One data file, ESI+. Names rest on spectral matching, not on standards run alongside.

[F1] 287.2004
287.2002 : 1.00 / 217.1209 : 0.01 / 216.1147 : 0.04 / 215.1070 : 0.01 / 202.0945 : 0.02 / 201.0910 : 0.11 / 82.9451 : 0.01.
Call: Ion formula C19H27O2+; adduct and structure open. May be an in-source fragment. (p = 0.96). Elutes at 11.1 min.
Assigned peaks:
  201.0910 = C13H13O2+ loss of C6H14
  215.1070 = C14H15O2+ loss of C5H12
  216.1147 = C14H16O2+•
  287.2002 = precursor

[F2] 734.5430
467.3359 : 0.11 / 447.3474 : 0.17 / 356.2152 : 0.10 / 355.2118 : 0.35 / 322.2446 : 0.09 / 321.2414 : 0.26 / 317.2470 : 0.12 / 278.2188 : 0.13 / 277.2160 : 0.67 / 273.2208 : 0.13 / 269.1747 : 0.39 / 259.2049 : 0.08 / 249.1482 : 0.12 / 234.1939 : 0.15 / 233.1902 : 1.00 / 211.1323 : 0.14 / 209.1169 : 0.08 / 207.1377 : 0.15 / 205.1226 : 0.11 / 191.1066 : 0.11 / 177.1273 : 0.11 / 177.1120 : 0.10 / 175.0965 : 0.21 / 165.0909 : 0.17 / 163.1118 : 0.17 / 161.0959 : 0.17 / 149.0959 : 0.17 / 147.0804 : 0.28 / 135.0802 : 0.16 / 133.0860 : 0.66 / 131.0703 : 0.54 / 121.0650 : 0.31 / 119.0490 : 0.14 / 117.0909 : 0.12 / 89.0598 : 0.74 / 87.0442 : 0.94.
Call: Ion C39H76NO11+, likely [M+NH4]+ of C39H72O11; structure open. (p = 0.93). Elutes at 11.1 min.
Assigned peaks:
  87.0442 = C4H7O2+
  117.0909 = C6H13O2+
  119.0490 = C8H7O+
  121.0650 = C8H9O+
  131.0703 = C6H11O3+
  135.0802 = C9H11O+
  147.0804 = C10H11O+
  149.0959 = C10H13O+
  161.0959 = C11H13O+
  163.1118 = C11H15O+
  165.0909 = C10H13O2+
  175.0965 = C8H15O4+
  177.1273 = C12H17O+
  191.1066 = C12H15O2+
  205.1226 = C13H17O2+
  207.1377 = C13H19O2+
  209.1169 = C12H17O3+
  211.1323 = C12H19O3+
  233.1902 = C16H25O+
  249.1482 = C15H21O3+
  259.2049 = C18H27O+
  269.1747 = C15H25O4+
  273.2208 = C19H29O+
  277.2160 = C18H29O2+
  317.2470 = C21H33O2+
  321.2414 = C20H33O3+
  355.2118 = C19H31O6+

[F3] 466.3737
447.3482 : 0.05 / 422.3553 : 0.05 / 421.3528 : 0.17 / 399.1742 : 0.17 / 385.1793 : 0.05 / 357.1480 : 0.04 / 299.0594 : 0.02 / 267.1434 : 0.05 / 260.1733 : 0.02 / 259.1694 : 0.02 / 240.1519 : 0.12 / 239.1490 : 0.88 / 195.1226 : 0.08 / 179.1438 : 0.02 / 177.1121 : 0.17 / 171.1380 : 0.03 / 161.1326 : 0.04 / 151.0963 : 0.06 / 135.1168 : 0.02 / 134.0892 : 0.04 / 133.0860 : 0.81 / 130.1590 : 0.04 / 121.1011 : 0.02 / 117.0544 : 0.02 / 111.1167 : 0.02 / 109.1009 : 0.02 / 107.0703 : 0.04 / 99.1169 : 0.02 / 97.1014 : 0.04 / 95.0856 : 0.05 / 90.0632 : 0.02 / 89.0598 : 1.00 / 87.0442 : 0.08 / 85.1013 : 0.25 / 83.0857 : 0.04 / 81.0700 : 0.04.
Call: Ion C24H52NO7+, likely [M+NH4]+ of C24H48O7; structure open. (p = 0.94). Elutes at 11.2 min.
Assigned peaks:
  85.1013 = C6H13+
  87.0442 = C4H7O2+
  95.0856 = C7H11+
  151.0963 = C6H15O4+
  161.1326 = C12H17+
  195.1226 = C8H19O5+
  239.1490 = C10H23O6+
  267.1434 = C11H23O7+
  421.3528 = C23H49O6+ loss of CH3NO

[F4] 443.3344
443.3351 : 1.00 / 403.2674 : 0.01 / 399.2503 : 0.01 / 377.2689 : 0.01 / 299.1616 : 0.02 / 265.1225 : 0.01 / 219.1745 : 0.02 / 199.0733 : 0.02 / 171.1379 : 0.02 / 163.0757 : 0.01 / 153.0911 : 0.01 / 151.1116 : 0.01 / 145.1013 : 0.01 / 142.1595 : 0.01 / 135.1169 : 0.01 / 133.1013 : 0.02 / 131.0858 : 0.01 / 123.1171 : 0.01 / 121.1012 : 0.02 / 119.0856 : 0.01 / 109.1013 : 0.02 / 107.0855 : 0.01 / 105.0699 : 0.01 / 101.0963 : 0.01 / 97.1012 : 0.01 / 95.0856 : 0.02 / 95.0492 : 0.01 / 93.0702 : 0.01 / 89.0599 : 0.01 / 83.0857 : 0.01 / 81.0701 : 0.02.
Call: Ion C23H48NaO6+, likely [M+Na]+ of C23H48O6; structure open. This ion alone may not settle the call. (p = 0.92). Elutes at 11.1 min.
Assigned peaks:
  81.0701 = C6H9+
  83.0857 = C6H11+
  93.0702 = C7H9+
  95.0492 = C6H7O+
  95.0856 = C7H11+
  97.1012 = C7H13+
  101.0963 = C6H13O+
  105.0699 = C8H9+
  107.0855 = C8H11+
  109.1013 = C8H13+
  119.0856 = C9H11+
  121.1012 = C9H13+
  123.1171 = C9H15+
  131.0858 = C10H11+
  133.1013 = C10H13+
  135.1169 = C10H15+
  145.1013 = C11H13+
  151.1116 = C10H15O+
  153.0911 = C9H13O2+
  171.1379 = C10H19O2+
  219.1745 = C15H23O+
  443.3351 = precursor

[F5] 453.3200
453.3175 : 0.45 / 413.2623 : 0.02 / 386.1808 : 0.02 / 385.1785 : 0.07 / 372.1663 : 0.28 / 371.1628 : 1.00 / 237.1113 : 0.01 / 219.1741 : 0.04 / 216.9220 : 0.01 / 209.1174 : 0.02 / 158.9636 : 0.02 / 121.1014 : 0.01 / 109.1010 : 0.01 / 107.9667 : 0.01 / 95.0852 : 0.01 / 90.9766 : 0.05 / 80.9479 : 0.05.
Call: Unassigned. Elutes at 11.5 min.

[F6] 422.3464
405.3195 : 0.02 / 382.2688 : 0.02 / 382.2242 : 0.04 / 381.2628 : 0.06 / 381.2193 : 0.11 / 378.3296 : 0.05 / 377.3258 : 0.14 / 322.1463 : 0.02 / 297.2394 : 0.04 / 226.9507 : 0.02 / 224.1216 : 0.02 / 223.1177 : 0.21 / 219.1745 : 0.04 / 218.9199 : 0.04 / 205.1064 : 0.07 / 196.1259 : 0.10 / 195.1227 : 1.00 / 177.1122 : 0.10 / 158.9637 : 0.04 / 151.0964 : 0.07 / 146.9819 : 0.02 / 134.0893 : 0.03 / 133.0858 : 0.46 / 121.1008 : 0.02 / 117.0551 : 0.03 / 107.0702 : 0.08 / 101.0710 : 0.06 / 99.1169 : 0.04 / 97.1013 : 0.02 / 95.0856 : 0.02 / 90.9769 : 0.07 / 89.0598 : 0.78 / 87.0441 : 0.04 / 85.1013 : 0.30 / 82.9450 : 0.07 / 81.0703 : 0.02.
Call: Ion C22H48NO6+, likely [M+NH4]+ of C22H44O6; structure open. Likely class: Carboxylic acids and derivatives. (p = 0.91). Elutes at 11.2 min.
Assigned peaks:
  85.1013 = C6H13+
  99.1169 = C7H15+
  107.0702 = C4H11O3+
  151.0964 = C6H15O4+
  195.1227 = C8H19O5+
  205.1064 = C9H17O5+
  223.1177 = C9H19O6+
  377.3258 = C21H45O5+ loss of CH3NO
Candidates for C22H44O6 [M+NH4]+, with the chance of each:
  12% CCCCCCCCCCCCCOCCOCCOCCOCCOC=O (in silico)
  88% other

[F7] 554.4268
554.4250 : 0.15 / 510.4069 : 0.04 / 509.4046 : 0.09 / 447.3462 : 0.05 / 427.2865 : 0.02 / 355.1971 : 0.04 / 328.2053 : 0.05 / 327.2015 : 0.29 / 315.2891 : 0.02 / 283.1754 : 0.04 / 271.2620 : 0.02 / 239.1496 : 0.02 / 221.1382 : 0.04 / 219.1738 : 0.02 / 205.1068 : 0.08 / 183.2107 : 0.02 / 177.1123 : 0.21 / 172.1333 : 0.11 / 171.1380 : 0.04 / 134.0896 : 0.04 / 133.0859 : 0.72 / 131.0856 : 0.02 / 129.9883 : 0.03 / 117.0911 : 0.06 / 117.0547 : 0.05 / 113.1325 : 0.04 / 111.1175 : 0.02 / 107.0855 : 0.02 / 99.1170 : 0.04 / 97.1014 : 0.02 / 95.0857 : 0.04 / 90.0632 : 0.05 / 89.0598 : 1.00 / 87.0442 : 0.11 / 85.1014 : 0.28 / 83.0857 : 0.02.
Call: Ion C28H60NO9+, likely [M+NH4]+ of C28H56O9; structure open. (p = 0.92). Elutes at 11.1 min.
Assigned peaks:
  85.1014 = C6H13+
  87.0442 = C4H7O2+
  89.0598 = C4H9O2+
  95.0857 = C7H11+
  99.1170 = C7H15+
  117.0547 = C5H9O3+
  117.0911 = C6H13O2+
  133.0859 = C6H13O3+
  171.1380 = C10H19O2+
  172.1333 = C9H18NO2+
  177.1123 = C8H17O4+
  205.1068 = C9H17O5+
  283.1754 = C12H27O7+
  327.2015 = C14H31O8+
  355.1971 = C15H31O9+
  509.4046 = C27H57O8+ loss of CH3NO
  554.4250 = precursor
Candidates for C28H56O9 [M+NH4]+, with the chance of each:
  14% CCCCCCCCCCCCCOCCOCCOCCOCCOCCOCCOCCOC=O (in silico)
  86% other

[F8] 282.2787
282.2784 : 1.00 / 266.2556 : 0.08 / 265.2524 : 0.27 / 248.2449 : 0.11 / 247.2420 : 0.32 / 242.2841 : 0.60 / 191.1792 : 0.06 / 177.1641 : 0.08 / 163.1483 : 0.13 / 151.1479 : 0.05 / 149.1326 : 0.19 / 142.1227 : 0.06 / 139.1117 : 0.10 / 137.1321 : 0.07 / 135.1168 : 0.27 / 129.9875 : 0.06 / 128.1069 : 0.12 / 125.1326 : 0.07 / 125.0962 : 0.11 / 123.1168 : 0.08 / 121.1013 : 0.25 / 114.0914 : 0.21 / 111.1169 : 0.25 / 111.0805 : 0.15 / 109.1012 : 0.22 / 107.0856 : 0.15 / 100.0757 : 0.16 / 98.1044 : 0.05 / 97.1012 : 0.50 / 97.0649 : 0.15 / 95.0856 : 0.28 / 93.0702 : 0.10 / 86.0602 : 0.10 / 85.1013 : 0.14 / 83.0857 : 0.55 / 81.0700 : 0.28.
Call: Ion formula C18H36NO+; adduct and structure open. May be an in-source fragment. (p = 1.00). Elutes at 11.3 min.
Assigned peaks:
  81.0700 = C6H9+
  83.0857 = C6H11+
  85.1013 = C6H13+
  86.0602 = C4H8NO+
  93.0702 = C7H9+
  95.0856 = C7H11+
  97.0649 = C6H9O+
  97.1012 = C7H13+
  100.0757 = C5H10NO+
  107.0856 = C8H11+
  109.1012 = C8H13+
  111.0805 = C7H11O+
  111.1169 = C8H15+
  114.0914 = C6H12NO+
  121.1013 = C9H13+
  123.1168 = C9H15+
  125.0962 = C8H13O+
  125.1326 = C9H17+
  128.1069 = C7H14NO+
  135.1168 = C10H15+
  137.1321 = C10H17+
  139.1117 = C9H15O+
  142.1227 = C8H16NO+
  149.1326 = C11H17+
  151.1479 = C11H19+
  247.2420 = C18H31+ loss of H2O + NH3
  265.2524 = C18H33O+ loss of NH3
  282.2784 = precursor

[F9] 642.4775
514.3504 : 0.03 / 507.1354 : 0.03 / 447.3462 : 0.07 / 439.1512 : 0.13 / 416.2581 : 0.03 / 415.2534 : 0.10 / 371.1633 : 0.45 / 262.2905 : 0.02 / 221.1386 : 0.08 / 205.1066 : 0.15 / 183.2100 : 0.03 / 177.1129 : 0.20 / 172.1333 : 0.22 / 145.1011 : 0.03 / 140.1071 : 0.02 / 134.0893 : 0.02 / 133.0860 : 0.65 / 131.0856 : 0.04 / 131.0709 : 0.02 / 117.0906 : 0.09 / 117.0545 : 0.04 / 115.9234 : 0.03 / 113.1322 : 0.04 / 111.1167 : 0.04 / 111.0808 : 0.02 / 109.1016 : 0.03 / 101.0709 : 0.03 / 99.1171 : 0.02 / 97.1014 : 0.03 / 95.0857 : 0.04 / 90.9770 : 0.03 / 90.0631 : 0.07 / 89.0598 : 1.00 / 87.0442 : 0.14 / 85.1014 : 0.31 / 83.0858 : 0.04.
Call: Ion formula C32H68NO11+; adduct and structure open. (p = 0.98). Elutes at 11.1 min.
Assigned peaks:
  83.0858 = C6H11+
  85.1014 = C6H13+
  87.0442 = C4H7O2+
  89.0598 = C4H9O2+
  117.0545 = C5H9O3+
  117.0906 = C6H13O2+
  131.0856 = C10H11+
  133.0860 = C6H13O3+
  172.1333 = C9H18NO2+
  177.1129 = C8H17O4+
  205.1066 = C9H17O5+
  221.1386 = C10H21O5+
  415.2534 = C18H39O10+

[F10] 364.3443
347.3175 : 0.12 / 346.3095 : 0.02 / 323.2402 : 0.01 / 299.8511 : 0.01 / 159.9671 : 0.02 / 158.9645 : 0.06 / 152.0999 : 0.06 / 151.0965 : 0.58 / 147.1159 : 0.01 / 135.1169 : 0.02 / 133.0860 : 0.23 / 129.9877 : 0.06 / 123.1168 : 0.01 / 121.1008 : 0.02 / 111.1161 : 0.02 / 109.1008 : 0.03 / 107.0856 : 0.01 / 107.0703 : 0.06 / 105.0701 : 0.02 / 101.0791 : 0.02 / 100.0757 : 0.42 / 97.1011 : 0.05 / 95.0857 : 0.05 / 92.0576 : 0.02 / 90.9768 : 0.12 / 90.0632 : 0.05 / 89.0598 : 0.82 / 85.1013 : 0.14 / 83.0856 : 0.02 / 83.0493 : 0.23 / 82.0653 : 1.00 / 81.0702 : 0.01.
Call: Ion formula C20H46NO4+; adduct and structure open. (p = 0.98). Elutes at 11.4 min.
Assigned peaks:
  83.0493 = C5H7O+
  85.1013 = C6H13+
  95.0857 = C7H11+
  97.1011 = C7H13+
  107.0703 = C4H11O3+
  151.0965 = C6H15O4+
  347.3175 = C20H43O4+ loss of NH3

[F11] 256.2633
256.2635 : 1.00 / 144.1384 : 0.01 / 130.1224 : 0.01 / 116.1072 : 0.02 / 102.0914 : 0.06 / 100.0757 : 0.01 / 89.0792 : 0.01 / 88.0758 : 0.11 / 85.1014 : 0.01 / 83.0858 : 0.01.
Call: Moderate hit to Palmitamide, CCCCCCCCCCCCCCCC(N)=O; C16H33NO as [M+H]+. The formula is firmer than the structure. Shorthand FA 16:0 amide. Chain isomers are possible. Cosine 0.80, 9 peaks. Elutes at 11.2 min.
Assigned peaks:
  83.0858 = C6H11+
  85.1014 = C6H13+
  88.0758 = C4H10NO+
  100.0757 = C5H10NO+
  102.0914 = C5H12NO+
  116.1072 = C6H14NO+
  130.1224 = C7H16NO+
  144.1384 = C8H18NO+
  256.2635 = precursor

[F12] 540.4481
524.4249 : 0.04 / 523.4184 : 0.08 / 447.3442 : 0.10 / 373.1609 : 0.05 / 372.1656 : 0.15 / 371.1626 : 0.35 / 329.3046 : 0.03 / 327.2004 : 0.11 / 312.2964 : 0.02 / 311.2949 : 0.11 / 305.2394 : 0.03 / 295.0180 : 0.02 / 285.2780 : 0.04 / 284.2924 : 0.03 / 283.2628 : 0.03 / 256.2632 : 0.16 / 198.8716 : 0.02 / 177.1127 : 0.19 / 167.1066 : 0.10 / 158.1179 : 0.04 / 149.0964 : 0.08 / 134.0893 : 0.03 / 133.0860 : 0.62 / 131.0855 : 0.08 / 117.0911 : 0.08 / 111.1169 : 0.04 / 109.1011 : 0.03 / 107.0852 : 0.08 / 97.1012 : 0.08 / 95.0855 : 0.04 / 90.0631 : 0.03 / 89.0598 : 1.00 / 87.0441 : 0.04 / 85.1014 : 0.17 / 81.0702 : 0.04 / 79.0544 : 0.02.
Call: Ion C28H62NO8+, likely [M+NH4]+ of C28H58O8; structure open. (p = 0.93). Elutes at 11.3 min.
Assigned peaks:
  85.1014 = C6H13+
  87.0441 = C4H7O2+
  97.1012 = C7H13+
  107.0852 = C8H11+
  111.1169 = C8H15+
  117.0911 = C6H13O2+
  131.0855 = C10H11+
  149.0964 = C10H13O+
  167.1066 = C10H15O2+
  256.2632 = C16H34NO+
  327.2004 = C14H31O8+
  523.4184 = C28H59O8+ loss of NH3
Candidates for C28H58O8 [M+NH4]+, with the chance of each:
  52% CCCCCCCCCCCCCCOCCOCCOCCOCCOCCOCCOCCO
  48% other

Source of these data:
Source given for the study: environmental samples
Acquired on: Q Exactive
Preparation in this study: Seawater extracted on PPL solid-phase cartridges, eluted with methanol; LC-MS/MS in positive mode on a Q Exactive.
Material: seawater dissolved organic matter
Method: positive mode
Extract: PPL solid-phase extraction
Project: Marine DOM Hawaii K-Bay Survey
Keywords: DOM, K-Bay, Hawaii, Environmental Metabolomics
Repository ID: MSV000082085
